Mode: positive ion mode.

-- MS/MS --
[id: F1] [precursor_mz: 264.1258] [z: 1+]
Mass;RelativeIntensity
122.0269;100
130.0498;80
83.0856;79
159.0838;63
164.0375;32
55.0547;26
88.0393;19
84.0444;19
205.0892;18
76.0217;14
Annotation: Ion formula C11H22NO4S+; adduct and structure open. Class: Carboxylic acids and derivatives. (p = 1.00). Eluted at 170 s.
Annotated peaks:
  m/z 55.0547 C4H7+
  m/z 76.0217 C2H6NS+ loss of C9H16O4
  m/z 83.0856 C6H11+ loss of C5H11NO4S
  m/z 84.0444 C4H6NO+ loss of C7H16O3S
  m/z 88.0393 C3H6NO2+ loss of C8H16O2S
  m/z 122.0269 C3H8NO2S+ loss of C8H14O2
  m/z 130.0498 C5H8NO3+ loss of C6H14OS
  m/z 159.0838 C8H15OS+ loss of C3H7NO3
  m/z 164.0375 C5H10NO3S+ loss of C6H12O
  m/z 205.0892 C9H17O3S+ loss of C2H5NO

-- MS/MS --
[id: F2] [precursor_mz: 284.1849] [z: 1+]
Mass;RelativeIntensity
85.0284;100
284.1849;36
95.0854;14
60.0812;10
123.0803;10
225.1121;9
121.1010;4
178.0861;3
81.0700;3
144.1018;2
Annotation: Level 3: CAR 8:2 | C15H25NO4 | [M+H]+. Eluted at 171 s.
Annotated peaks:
  m/z 60.0812 C3H10N+
  m/z 85.0284 C4H5O2+ loss of C11H21NO2
  m/z 95.0854 C7H11+ loss of C8H15NO4
  m/z 121.1010 C9H13+ loss of C6H13NO4
  m/z 123.0803 C8H11O+ loss of C7H15NO3
  m/z 225.1121 C12H17O4+ loss of C3H9N
  m/z 284.1849 C15H26NO4+ (precursor)

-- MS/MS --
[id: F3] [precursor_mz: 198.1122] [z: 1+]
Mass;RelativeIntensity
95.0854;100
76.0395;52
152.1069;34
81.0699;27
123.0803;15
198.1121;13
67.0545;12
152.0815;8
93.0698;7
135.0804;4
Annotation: Ion formula C10H16NO3+; adduct and structure open. Class: Carboxylic acids and derivatives. (p = 1.00). Eluted at 172 s.
Annotated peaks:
  m/z 67.0545 C5H7+ loss of C5H9NO3
  m/z 76.0395 C2H6NO2+ loss of C8H10O
  m/z 81.0699 C6H9+ loss of C4H7NO3
  m/z 93.0698 C7H9+ loss of C3H7NO3
  m/z 95.0854 C7H11+ loss of C3H5NO3
  m/z 123.0803 C8H11O+ loss of C2H5NO2
  m/z 135.0804 C9H11O+ loss of CH5NO2
  m/z 152.1069 C9H14NO+ loss of CH2O2
  m/z 198.1121 C10H16NO3+ (precursor)

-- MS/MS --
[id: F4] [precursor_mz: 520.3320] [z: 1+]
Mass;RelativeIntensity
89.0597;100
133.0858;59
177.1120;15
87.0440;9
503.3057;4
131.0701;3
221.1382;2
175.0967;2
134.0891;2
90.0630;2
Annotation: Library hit: undecaethylene glycol; C22H46O12; [M+NH4]+; C(CO)OCCOCCOCCOCCOCCOCCOCCOCCOCCOCCO. (Organic oxygen compounds / Organooxygen compounds). Eluted at 172 s.
Annotated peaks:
  m/z 87.0440 C4H7O2+
  m/z 89.0597 C4H9O2+ (*CCOCCO)
  m/z 131.0701 C6H11O3+
  m/z 133.0858 C6H13O3+ (*CCOCCOCCO)
  m/z 175.0967 C8H15O4+
  m/z 177.1120 C8H17O4+ (*CCOCCOCCOCCO)
  m/z 221.1382 C10H21O5+ (*CCOCCOCCOCCOCCO)
  m/z 503.3057 C22H47O12+ loss of NH3

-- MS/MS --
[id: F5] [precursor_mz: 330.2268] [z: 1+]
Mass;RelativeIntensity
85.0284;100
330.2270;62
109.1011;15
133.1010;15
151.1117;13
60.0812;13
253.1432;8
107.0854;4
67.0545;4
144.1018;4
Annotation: Lipid: CAR 10:1;O (C17H31NO5, [M+H]+). Eluted at 172 s.
Annotated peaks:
  m/z 60.0812 C3H10N+
  m/z 67.0545 C5H7+
  m/z 85.0284 C4H5O2+
  m/z 107.0854 C8H11+
  m/z 109.1011 C8H13+
  m/z 133.1010 C10H13+ loss of C7H19NO5
  m/z 144.1018 C7H14NO2+ loss of C10H18O3
  m/z 151.1117 C10H15O+ loss of C7H17NO4
  m/z 253.1432 C14H21O4+ loss of C3H11NO
  m/z 330.2270 C17H32NO5+ (precursor)

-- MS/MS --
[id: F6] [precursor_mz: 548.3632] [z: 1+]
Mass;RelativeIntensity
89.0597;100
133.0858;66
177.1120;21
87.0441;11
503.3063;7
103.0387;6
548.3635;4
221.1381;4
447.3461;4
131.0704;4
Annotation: Ion C24H54NO12+, likely [M+NH4]+ of C24H50O12; structure open. Class: Organooxygen compounds. (p = 0.94). Eluted at 172 s.
Annotated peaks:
  m/z 87.0441 C4H7O2+
  m/z 89.0597 C4H9O2+
  m/z 103.0387 C4H7O3+
  m/z 133.0858 C6H13O3+
  m/z 177.1120 C8H17O4+
  m/z 503.3063 C22H47O12+ loss of C2H7N
  m/z 548.3635 C24H54NO12+ (precursor)
Ranked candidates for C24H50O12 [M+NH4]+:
  13% CCOCCOCCOCCOCCOCCOCCOCCOCCOCCOCCOCCO (in silico)
  87% not listed

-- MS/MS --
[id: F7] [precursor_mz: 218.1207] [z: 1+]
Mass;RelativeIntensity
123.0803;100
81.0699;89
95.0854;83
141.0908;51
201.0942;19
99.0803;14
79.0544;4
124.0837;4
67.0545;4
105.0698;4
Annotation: Tentative composition C10H20NO2S+. (p = 0.68). Eluted at 173 s.
Annotated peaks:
  m/z 79.0544 C6H7+ loss of C4H13NO2S
  m/z 81.0699 C6H9+ loss of C4H11NO2S
  m/z 95.0854 C7H11+ loss of C3H9NO2S
  m/z 99.0803 C6H11O+ loss of C4H9NOS
  m/z 123.0803 C8H11O+ loss of C2H9NOS
  m/z 141.0908 C8H13O2+ loss of C2H7NS
  m/z 201.0942 C10H17O2S+ loss of NH3

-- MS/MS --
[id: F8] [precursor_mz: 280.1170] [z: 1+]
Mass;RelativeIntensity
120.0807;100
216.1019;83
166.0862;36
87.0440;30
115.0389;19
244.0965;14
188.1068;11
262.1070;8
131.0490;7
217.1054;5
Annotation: Ion C14H18NO5+, likely [M+H]+ of C14H17NO5; structure open. Class: Carboxylic acids and derivatives. (p = 0.98). Eluted at 173 s.
Annotated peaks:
  m/z 87.0440 C4H7O2+ loss of C10H11NO3
  m/z 115.0389 C5H7O3+ loss of C9H11NO2
  m/z 120.0807 C8H10N+ loss of C6H8O5
  m/z 131.0490 C9H7O+ loss of C5H11NO4
  m/z 166.0862 C9H12NO2+ loss of C5H6O3
  m/z 188.1068 C12H14NO+ loss of C2H4O4
  m/z 216.1019 C13H14NO2+ loss of CH2O2 + H2O
  m/z 244.0965 C14H14NO3+ loss of 2 H2O
  m/z 262.1070 C14H16NO4+ loss of H2O
Ranked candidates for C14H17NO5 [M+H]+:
  14% 5-[[(1S)-1-carboxy-2-phenylethyl]amino]-5-oxopentanoic acid, O=C(O)CCCC(=O)NC(Cc1ccccc1)C(=O)O
  4% CC(CC(=O)NC(Cc1ccccc1)C(=O)O)C(=O)O (in silico)
  4% CC(CC(=O)O)C(=O)NC(Cc1ccccc1)C(=O)O (in silico)
  78% not listed

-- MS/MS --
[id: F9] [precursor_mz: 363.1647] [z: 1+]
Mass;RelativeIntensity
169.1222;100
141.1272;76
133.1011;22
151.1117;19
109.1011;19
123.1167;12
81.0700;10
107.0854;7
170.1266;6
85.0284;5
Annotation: Ion formula C16H27O9+; adduct and structure open. (p = 1.00). Eluted at 174 s.
Annotated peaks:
  m/z 81.0700 C6H9+
  m/z 85.0284 C4H5O2+
  m/z 107.0854 C8H11+
  m/z 109.1011 C8H13+
  m/z 123.1167 C9H15+
  m/z 133.1011 C10H13+
  m/z 141.1272 C9H17O+
  m/z 151.1117 C10H15O+
  m/z 169.1222 C10H17O2+ loss of C6H10O7

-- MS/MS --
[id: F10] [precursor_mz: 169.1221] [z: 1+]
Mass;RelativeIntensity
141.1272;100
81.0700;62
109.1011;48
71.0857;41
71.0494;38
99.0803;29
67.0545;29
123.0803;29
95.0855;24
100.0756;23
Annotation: Ion formula C10H17O2+; adduct and structure open. (p = 1.00). Eluted at 175 s.
Annotated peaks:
  m/z 67.0545 C5H7+ loss of C5H10O2
  m/z 71.0494 C4H7O+ loss of C6H10O
  m/z 71.0857 C5H11+ loss of C5H6O2
  m/z 81.0700 C6H9+ loss of C4H8O2
  m/z 95.0855 C7H11+ loss of C3H6O2
  m/z 99.0803 C6H11O+ loss of C4H6O
  m/z 109.1011 C8H13+ loss of C2H4O2
  m/z 123.0803 C8H11O+ loss of C2H6O
  m/z 141.1272 C9H17O+ loss of CO

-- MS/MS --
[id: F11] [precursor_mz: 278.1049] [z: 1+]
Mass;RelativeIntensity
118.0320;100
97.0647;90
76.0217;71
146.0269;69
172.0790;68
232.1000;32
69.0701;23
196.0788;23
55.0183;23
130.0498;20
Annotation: Ion C11H20NO5S+, likely [M+H]+ of C11H19NO5S; structure open. Class: Carboxylic acids and derivatives. (p = 1.00). Eluted at 175 s.
Annotated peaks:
  m/z 55.0183 C3H3O+
  m/z 69.0701 C5H9+
  m/z 76.0217 C2H6NS+
  m/z 97.0647 C6H9O+ loss of C5H11NO4S
  m/z 118.0320 C4H8NOS+ loss of C7H12O4
  m/z 130.0498 C5H8NO3+ loss of C6H12O2S
  m/z 146.0269 C5H8NO2S+ loss of C6H12O3
  m/z 172.0790 C8H14NOS+ loss of C3H6O4
  m/z 196.0788 C10H14NOS+ loss of CH6O4
  m/z 232.1000 C10H18NO3S+ loss of CH2O2
Ranked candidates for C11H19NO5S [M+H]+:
  12% 6-(2-acetamido-2-carboxyethyl)sulfanylhexanoic acid, CC(=O)NC(CSCCCCCC(=O)O)C(=O)O
  12% CCCC(CC(=O)O)SCC(NC(C)=O)C(=O)O (in silico)
  76% not listed

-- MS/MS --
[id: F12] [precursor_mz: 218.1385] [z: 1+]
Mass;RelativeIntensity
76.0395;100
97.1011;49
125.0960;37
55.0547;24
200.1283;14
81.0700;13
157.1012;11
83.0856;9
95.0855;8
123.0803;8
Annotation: Ion formula C10H20NO4+; adduct and structure open. Class: Carboxylic acids and derivatives. (p = 1.00). Eluted at 175 s.
Annotated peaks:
  m/z 55.0547 C4H7+ loss of C6H13NO4
  m/z 76.0395 C2H6NO2+ loss of C8H14O2
  m/z 81.0700 C6H9+ loss of C4H11NO4
  m/z 83.0856 C6H11+ loss of C4H9NO4
  m/z 95.0855 C7H11+ loss of C3H9NO4
  m/z 97.1011 C7H13+ loss of C3H7NO4
  m/z 123.0803 C8H11O+ loss of C2H9NO3
  m/z 125.0960 C8H13O+ loss of C2H7NO3
  m/z 200.1283 C10H18NO3+ loss of H2O

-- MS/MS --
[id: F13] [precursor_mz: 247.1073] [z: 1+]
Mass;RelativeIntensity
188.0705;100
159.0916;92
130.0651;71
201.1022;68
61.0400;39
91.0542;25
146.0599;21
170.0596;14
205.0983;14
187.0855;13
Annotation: Tentative: N-Acetyltryptophan (C13H14N2O3, [M+H]+), CC(=O)NC(Cc1c[nH]c2ccccc12)C(=O)O, or a close isomer. (Carboxylic acids and derivatives). Eluted at 176 s.
Annotated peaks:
  m/z 130.0651 C9H8N+ loss of C4H7NO3
  m/z 146.0599 C9H8NO+ loss of C4H7NO2
  m/z 159.0916 C10H11N2+ loss of C3H4O3
  m/z 170.0596 C11H8NO+ loss of C2H7NO2
  m/z 187.0855 C11H11N2O+ loss of C2H4O2
  m/z 188.0705 C11H10NO2+ loss of C2H5NO
  m/z 201.1022 C12H13N2O+ loss of CH2O2

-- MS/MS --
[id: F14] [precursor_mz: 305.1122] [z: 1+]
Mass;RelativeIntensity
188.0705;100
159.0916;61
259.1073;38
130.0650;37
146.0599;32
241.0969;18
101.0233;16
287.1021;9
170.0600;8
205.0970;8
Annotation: 2-(3-carboxypropanoylamino)-3-indol-3-ylpropanoic acid, C15H16N2O5, [M+H]+, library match (level 2). SMILES O=C(O)CCC(O)=NC(Cc1c[nH]c2ccccc12)C(=O)O. Class: Organic acids and derivatives > Carboxylic acids and derivatives. Eluted at 176 s.
Annotated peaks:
  m/z 101.0233 C4H5O3+
  m/z 130.0650 C9H8N+ indolylmethyl (quinolinium)
  m/z 146.0599 C9H8NO+ loss of C6H9NO4
  m/z 159.0916 C10H11N2+ tryptophan immonium
  m/z 170.0600 C11H8NO+ loss of C4H9NO4
  m/z 188.0705 C11H10NO2+ (*C(Cc1c[nH]c2ccccc12)C(=O)O)
  m/z 205.0970 C11H13N2O2+ loss of C4H4O3
  m/z 241.0969 C14H13N2O2+ loss of CH2O2 + H2O
  m/z 259.1073 C14H15N2O3+ loss of CH2O2
  m/z 287.1021 C15H15N2O4+ loss of H2O

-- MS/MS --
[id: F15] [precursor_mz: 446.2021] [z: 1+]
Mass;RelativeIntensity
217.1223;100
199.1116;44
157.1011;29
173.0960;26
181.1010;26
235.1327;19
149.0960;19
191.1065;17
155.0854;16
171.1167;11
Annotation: Ion C20H32NO10+, likely [M+NH4]+ of C20H28O10; structure open. (p = 0.95). Eluted at 176 s.
Annotated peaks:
  m/z 149.0960 C10H13O+
  m/z 155.0854 C12H11+
  m/z 157.1011 C12H13+
  m/z 171.1167 C13H15+
  m/z 173.0960 C12H13O+
  m/z 181.1010 C14H13+
  m/z 191.1065 C12H15O2+
  m/z 199.1116 C14H15O+
  m/z 217.1223 C14H17O2+
  m/z 235.1327 C14H19O3+

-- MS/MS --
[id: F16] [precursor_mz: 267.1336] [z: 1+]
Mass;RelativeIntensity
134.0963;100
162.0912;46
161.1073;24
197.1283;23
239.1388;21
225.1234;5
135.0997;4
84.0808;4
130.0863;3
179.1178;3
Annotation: Ion formula C13H19N2O4+; adduct and structure open. Class: Carboxylic acids and derivatives. (p = 0.98). Eluted at 177 s.
Annotated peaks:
  m/z 84.0808 C5H10N+ loss of C8H9NO4
  m/z 134.0963 C9H12N+ loss of C4H7NO4
  m/z 161.1073 C10H13N2+ loss of C3H6O4
  m/z 162.0912 C10H12NO+ loss of C3H7NO3
  m/z 197.1283 C10H17N2O2+ loss of C3H2O2
  m/z 225.1234 C11H17N2O3+ loss of C2H2O
  m/z 239.1388 C12H19N2O3+ loss of CO

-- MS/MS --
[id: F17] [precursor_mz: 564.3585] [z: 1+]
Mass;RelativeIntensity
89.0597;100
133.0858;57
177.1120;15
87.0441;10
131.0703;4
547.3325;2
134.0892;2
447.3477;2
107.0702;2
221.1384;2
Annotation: Level 2: dodecaethylene glycol | C24H50O13 | [M+NH4]+ | OCCOCCOCCOCCOCCOCCOCCOCCOCCOCCOCCOCCO. Class: Organic oxygen compounds / Organooxygen compounds. Eluted at 178 s.
Annotated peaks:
  m/z 87.0441 C4H7O2+
  m/z 89.0597 C4H9O2+ (*CCOCCO)
  m/z 131.0703 C6H11O3+
  m/z 133.0858 C6H13O3+ (*CCOCCOCCO)
  m/z 177.1120 C8H17O4+ (*CCOCCOCCOCCO)
  m/z 221.1384 C10H21O5+ (*CCOCCOCCOCCOCCO)
  m/z 547.3325 C24H51O13+ loss of NH3

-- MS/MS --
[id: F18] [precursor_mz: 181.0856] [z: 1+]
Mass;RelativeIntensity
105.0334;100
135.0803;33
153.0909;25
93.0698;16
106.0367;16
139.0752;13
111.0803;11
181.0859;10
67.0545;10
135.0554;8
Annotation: Ion formula C10H13O3+; adduct and structure open. (p = 1.00). Eluted at 179 s.
Annotated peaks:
  m/z 67.0545 C5H7+ loss of C5H6O3
  m/z 93.0698 C7H9+ loss of C3H4O3
  m/z 105.0334 C7H5O+ loss of C3H8O2
  m/z 111.0803 C7H11O+ loss of C3H2O2
  m/z 135.0803 C9H11O+ loss of CH2O2
  m/z 139.0752 C8H11O2+ loss of C2H2O
  m/z 153.0909 C9H13O2+ loss of CO
  m/z 181.0859 C10H13O3+ (precursor)

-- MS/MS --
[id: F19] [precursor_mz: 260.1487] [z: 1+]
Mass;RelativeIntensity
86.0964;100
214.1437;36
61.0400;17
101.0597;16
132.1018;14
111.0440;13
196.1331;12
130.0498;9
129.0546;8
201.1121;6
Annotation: Ion C12H22NO5+, likely [M+H]+ of C12H21NO5; structure open. Class: Carboxylic acids and derivatives. (p = 0.99). Eluted at 179 s.
Annotated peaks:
  m/z 86.0964 C5H12N+ loss of C7H10O5
  m/z 101.0597 C5H9O2+ loss of C7H13NO3
  m/z 111.0440 C6H7O2+ loss of C6H15NO3
  m/z 129.0546 C6H9O3+ loss of C6H13NO2
  m/z 130.0498 C5H8NO3+ loss of C7H14O2
  m/z 132.1018 C6H14NO2+ loss of C6H8O3
  m/z 196.1331 C11H18NO2+ loss of CH2O2 + H2O
  m/z 201.1121 C10H17O4+ loss of C2H5NO
  m/z 214.1437 C11H20NO3+ loss of CH2O2
Ranked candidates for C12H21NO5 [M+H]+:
  5% 6-[(1-carboxy-3-methylbutyl)amino]-6-oxohexanoic acid, CC(C)CC(NC(=O)CCCCC(=O)O)C(=O)O (in silico)
  5% CCC(C)C(NC(=O)CCCCC(=O)O)C(=O)O (in silico)
  90% not listed

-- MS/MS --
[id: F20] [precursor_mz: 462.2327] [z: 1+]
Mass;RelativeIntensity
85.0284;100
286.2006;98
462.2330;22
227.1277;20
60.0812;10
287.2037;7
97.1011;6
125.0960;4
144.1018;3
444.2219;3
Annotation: Ion formula C21H36NO10+; adduct and structure open. Class: Fatty Acyls. (p = 0.99). Eluted at 179 s.
Annotated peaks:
  m/z 60.0812 C3H10N+
  m/z 85.0284 C4H5O2+
  m/z 97.1011 C7H13+
  m/z 227.1277 C12H19O4+
  m/z 286.2006 C15H28NO4+ loss of C6H8O6
  m/z 462.2330 C21H36NO10+ (precursor)

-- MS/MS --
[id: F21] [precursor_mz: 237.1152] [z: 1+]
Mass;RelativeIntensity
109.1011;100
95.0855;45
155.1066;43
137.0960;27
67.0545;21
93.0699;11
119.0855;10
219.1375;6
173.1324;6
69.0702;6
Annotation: Ion C10H21O4S+, likely [M+H]+ of C10H20O4S; structure open. Class: Hydroxy acids and derivatives. (p = 0.93). Eluted at 179 s.
Annotated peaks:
  m/z 67.0545 C5H7+ loss of C5H14O4S
  m/z 69.0702 C5H9+ loss of C5H12O4S
  m/z 93.0699 C7H9+ loss of C3H12O4S
  m/z 95.0855 C7H11+ loss of C3H10O4S
  m/z 109.1011 C8H13+ loss of C2H8O4S
  m/z 119.0855 C9H11+ loss of CH10O4S
  m/z 137.0960 C9H13O+ loss of CH8O3S
  m/z 155.1066 C9H15O2+ loss of CH6O2S
Ranked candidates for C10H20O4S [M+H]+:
  7% C[S+]([O-])CCCCCCC(O)CC(=O)O (in silico)
  4% C[S+]([O-])CCCCCC(O)CCC(=O)O (in silico)
  89% not listed

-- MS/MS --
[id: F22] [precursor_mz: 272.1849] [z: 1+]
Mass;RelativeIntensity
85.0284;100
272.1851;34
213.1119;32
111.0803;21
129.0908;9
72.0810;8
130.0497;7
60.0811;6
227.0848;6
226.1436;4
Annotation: CAR 7:1, C14H25NO4, [M+H]+; acylcarnitine by its class-specific fragments. Eluted at 180 s.
Annotated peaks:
  m/z 60.0811 C3H10N+
  m/z 72.0810 C4H10N+
  m/z 85.0284 C4H5O2+ loss of C10H21NO2
  m/z 111.0803 C7H11O+ loss of C7H15NO3
  m/z 129.0908 C7H13O2+ loss of C7H13NO2
  m/z 130.0497 C5H8NO3+ loss of C9H18O
  m/z 213.1119 C11H17O4+ loss of C3H9N
  m/z 226.1436 C12H20NO3+ loss of C2H6O
  m/z 272.1851 C14H26NO4+ (precursor)

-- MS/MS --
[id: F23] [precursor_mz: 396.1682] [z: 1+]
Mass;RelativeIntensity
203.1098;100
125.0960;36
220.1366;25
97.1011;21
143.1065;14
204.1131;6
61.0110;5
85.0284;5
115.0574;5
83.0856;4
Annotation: Tentative composition C16H30NO8S+. (p = 0.78). Eluted at 180 s.
Annotated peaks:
  m/z 61.0110 C2H5S+
  m/z 83.0856 C6H11+
  m/z 85.0284 C4H5O2+
  m/z 97.1011 C7H13+
  m/z 115.0574 C6H11S+
  m/z 125.0960 C8H13O+
  m/z 143.1065 C8H15O2+
  m/z 203.1098 C10H19O2S+ loss of C6H11NO6
  m/z 220.1366 C10H22NO2S+ loss of C6H8O6

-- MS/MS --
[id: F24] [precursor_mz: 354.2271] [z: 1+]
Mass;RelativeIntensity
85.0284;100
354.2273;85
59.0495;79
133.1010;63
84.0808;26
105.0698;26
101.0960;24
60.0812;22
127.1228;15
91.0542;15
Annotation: [M+H]+ of CAR 12:3;O, C19H31NO5 (rule-based lipid annotation). Eluted at 180 s.
Annotated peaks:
  m/z 59.0495 C3H7O+
  m/z 60.0812 C3H10N+
  m/z 84.0808 C5H10N+
  m/z 85.0284 C4H5O2+
  m/z 91.0542 C7H7+
  m/z 101.0960 C6H13O+
  m/z 105.0698 C8H9+
  m/z 133.1010 C10H13+
  m/z 354.2273 C19H32NO5+ (precursor)

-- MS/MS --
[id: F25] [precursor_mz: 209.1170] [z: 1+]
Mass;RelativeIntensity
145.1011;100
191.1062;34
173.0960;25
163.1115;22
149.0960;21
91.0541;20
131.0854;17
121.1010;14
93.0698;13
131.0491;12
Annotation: Ion formula C12H17O3+; adduct and structure open. (p = 1.00). Eluted at 181 s.
Annotated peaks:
  m/z 91.0541 C7H7+ loss of C5H10O3
  m/z 93.0698 C7H9+ loss of C5H8O3
  m/z 121.1010 C9H13+ loss of C3H4O3
  m/z 131.0491 C9H7O+ loss of C3H10O2
  m/z 131.0854 C10H11+ loss of C2H6O3
  m/z 145.1011 C11H13+ loss of CH2O2 + H2O
  m/z 149.0960 C10H13O+ loss of C2H4O2
  m/z 163.1115 C11H15O+ loss of CH2O2
  m/z 173.0960 C12H13O+ loss of 2 H2O
  m/z 191.1062 C12H15O2+ loss of H2O

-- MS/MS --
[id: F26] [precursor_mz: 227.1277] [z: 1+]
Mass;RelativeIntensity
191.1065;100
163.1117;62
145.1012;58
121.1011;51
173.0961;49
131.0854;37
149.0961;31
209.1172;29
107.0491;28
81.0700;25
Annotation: Ion formula C12H19O4+; adduct and structure open. Possibly formed in the source. (p = 1.00) Possibly an in-source product of F20. Eluted at 181 s.
Annotated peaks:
  m/z 81.0700 C6H9+ loss of C6H10O4
  m/z 107.0491 C7H7O+ loss of C5H12O3
  m/z 121.1011 C9H13+ loss of C3H6O4
  m/z 131.0854 C10H11+ loss of C2H8O4
  m/z 145.1012 C11H13+ loss of CH6O4
  m/z 149.0961 C10H13O+ loss of C2H6O3
  m/z 163.1117 C11H15O+ loss of CH2O2 + H2O
  m/z 173.0961 C12H13O+ loss of 3 H2O
  m/z 191.1065 C12H15O2+ loss of 2 H2O
  m/z 209.1172 C12H17O3+ loss of H2O

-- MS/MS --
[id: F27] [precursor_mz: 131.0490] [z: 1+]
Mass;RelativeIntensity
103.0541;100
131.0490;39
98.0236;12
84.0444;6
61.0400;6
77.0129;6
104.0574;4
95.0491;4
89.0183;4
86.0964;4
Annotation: Ion formula C9H7O+; adduct and structure open. (p = 0.94). Eluted at 182 s.
Annotated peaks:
  m/z 103.0541 C8H7+ loss of CO
  m/z 131.0490 C9H7O+ (precursor)
Ranked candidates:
  5% Indenone, O=C1C=Cc2ccccc21 as [M+H]+
  5% Cinnamic acid, O=C(O)C=Cc1ccccc1 as [M+H-H2O]+
  90% not listed

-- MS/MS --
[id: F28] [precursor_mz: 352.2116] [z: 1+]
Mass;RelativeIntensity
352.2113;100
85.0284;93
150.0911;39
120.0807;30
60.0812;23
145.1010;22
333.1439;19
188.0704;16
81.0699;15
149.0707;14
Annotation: Ion formula C19H30NO5+; adduct and structure open. Class: Fatty Acyls. (p = 0.99). Eluted at 182 s.
Annotated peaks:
  m/z 60.0812 C3H10N+
  m/z 81.0699 C6H9+
  m/z 85.0284 C4H5O2+
  m/z 120.0807 C8H10N+
  m/z 145.1010 C11H13+
  m/z 150.0911 C9H12NO+
  m/z 188.0704 C11H10NO2+ loss of C8H20O3
  m/z 352.2113 C19H30NO5+ (precursor)
Ranked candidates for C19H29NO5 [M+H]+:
  6% CCC=CCC1C(=O)C=CC1CC(=O)OC(CC(=O)[O-])C[N+](C)(C)C (in silico)
  94% not listed

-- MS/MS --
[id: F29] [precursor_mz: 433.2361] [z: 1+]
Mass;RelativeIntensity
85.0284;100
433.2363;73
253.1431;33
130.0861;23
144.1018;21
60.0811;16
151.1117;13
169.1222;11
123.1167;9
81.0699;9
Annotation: Ion C20H37N2O6S+, likely [M+H]+ of C20H36N2O6S; structure open. (p = 0.93). Eluted at 182 s.
Annotated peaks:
  m/z 60.0811 C3H10N+
  m/z 81.0699 C6H9+
  m/z 85.0284 C4H5O2+
  m/z 123.1167 C9H15+
  m/z 130.0861 C6H12NO2+
  m/z 144.1018 C7H14NO2+
  m/z 151.1117 C10H15O+
  m/z 169.1222 C10H17O2+
  m/z 253.1431 C14H21O4+ loss of C6H16N2O2S
  m/z 433.2363 C20H37N2O6S+ (precursor)
Ranked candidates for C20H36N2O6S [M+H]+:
  14% CCCCCC=CC(CC(=O)OC(CC(=O)[O-])C[N+](C)(C)C)SCC(N)C(=O)O (in silico)
  3% CCCCCC=CC(CC(=O)OC(CCC(=O)[O-])[N+](C)(C)C)SCC(N)C(=O)O (in silico)
  83% not listed

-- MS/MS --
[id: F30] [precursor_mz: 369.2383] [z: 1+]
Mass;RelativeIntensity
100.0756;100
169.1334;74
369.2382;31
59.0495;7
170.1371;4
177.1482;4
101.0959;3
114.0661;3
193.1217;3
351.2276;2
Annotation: Tentative composition C19H33N2O5+. (p = 0.90). Eluted at 182 s.
Annotated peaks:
  m/z 59.0495 C3H7O+
  m/z 100.0756 C5H10NO+
  m/z 169.1334 C9H17N2O+
  m/z 369.2382 C19H33N2O5+ (precursor)

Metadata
Organism: Homo sapiens
MS platform: Q Exactive
Method: C18 RP-UHPLC, positive mode, Q Exactive
Material: urine
Clinical group: no diabetes, overweight
Project: IIN - Seed Urine Data
Repository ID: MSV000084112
